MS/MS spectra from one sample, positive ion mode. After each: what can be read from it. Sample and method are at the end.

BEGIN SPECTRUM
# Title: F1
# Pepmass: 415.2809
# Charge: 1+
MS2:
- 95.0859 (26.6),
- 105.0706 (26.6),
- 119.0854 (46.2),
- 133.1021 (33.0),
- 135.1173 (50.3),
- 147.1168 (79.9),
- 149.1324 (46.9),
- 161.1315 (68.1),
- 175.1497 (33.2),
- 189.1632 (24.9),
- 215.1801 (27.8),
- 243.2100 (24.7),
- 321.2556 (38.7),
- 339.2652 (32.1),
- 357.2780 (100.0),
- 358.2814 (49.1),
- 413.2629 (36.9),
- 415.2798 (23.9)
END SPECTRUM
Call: Peaks explained: 161.1315 C12H17+, 149.1324 C11H17+, 147.1168 C11H15+, 135.1173 C10H15+. Ion formula C24H40NaO4+; adduct and structure open. Estimated probability 1.00. Retention time: 5.6 min.

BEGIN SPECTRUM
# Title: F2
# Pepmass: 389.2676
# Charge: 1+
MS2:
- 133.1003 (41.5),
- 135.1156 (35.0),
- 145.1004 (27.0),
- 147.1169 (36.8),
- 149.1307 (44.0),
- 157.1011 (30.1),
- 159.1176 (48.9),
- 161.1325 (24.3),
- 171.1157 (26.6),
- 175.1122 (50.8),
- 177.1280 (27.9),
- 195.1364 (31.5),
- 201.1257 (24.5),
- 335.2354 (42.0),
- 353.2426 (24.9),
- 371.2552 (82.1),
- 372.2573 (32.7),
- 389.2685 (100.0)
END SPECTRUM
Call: Ion formula C24H37O4+; adduct and structure open. Class: Steroids and steroid derivatives. Estimated probability 0.99. Retention time: 5.4 min.

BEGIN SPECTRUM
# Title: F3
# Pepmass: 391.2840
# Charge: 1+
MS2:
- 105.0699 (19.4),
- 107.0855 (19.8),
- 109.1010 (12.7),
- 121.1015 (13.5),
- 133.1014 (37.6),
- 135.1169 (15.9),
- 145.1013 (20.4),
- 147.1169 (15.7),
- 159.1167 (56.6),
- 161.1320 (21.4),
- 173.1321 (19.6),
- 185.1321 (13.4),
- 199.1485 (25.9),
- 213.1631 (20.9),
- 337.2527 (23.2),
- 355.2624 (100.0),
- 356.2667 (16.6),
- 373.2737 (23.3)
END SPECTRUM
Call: Assigned ions: 355.2624 C24H35O2+, 199.1485 C15H19+, 159.1167 C12H15+, 133.1014 C10H13+. Likely formula C24H38O4 ([M+H]+, ion C24H39O4+). Class: Steroids and steroid derivatives. Estimated probability 0.80. Retention time: 5.8 min.
Candidates for C24H38O4 [M+H]+, with the chance of each: 0.09 CC(CCC(=O)O)C1CCC2C3CC(=O)C4CC(O)CCC4(C)C3CCC12C; 0.05 3beta,7beta-Dihydroxychol-5-en-24-oic Acid, CC(CCC(=O)O)C1CCC2C3C(O)C=C4CC(O)CCC4(C)C3CCC12C; 0.86 not listed

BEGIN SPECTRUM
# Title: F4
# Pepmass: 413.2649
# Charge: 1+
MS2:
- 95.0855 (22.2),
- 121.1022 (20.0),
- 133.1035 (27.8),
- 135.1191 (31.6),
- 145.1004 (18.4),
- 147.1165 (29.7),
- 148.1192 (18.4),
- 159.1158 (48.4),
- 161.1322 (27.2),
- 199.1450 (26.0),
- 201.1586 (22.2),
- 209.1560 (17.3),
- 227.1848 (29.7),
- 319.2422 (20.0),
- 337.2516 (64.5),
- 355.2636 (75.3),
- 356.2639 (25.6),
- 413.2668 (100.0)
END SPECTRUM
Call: Fragments: 161.1322 C12H17+, 147.1165 C11H15+, 121.1022 C9H13+, 95.0855 C7H11+. Likely formula C24H38O4 ([M+Na]+, ion C24H38NaO4+). Estimated probability 0.90. Retention time: 5.8 min.
Candidates for C24H38O4 [M+Na]+, with the chance of each: 0.11 3a,7k-chenodeoxy-cholic-acid, CC(CCC(=O)O)C1CCC2C3C(=O)CC4CC(O)CCC4(C)C3CCC12C; 0.03 12-Ketolithocholic acid, CC(CCC(=O)O)C1CCC2C3CCC4CC(O)CCC4(C)C3CC(=O)C12C; 0.86 not listed

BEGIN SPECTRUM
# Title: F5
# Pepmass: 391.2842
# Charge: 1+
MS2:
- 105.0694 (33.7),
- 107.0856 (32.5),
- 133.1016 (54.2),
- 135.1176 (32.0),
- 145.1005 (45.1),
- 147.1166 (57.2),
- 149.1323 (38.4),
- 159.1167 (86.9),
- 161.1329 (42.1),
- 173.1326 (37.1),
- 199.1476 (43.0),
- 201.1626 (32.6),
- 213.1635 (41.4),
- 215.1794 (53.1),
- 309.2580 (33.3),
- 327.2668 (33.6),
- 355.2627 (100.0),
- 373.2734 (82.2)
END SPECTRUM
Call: Fragments: 355.2627 C24H35O2+, 159.1167 C12H15+. Likely formula C24H38O4 ([M+H]+, ion C24H39O4+). Class: Steroids and steroid derivatives. Estimated probability 0.79. Retention time: 5.7 min.
Candidates for C24H38O4 [M+H]+, with the chance of each: 0.09 CC(CCC(=O)O)C1CCC2C3CC(=O)C4CC(O)CCC4(C)C3CCC12C; 0.05 3beta,7beta-Dihydroxychol-5-en-24-oic Acid, CC(CCC(=O)O)C1CCC2C3C(O)C=C4CC(O)CCC4(C)C3CCC12C; 0.86 not listed

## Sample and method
The study covers: Homo sapiens, Rattus norvegicus
Acquired on: maXis
Preparation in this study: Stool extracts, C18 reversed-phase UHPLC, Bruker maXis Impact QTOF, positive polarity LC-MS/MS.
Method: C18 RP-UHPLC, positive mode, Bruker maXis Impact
Material: stool
Study: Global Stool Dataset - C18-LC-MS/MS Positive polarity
Tags: Stool
Accession: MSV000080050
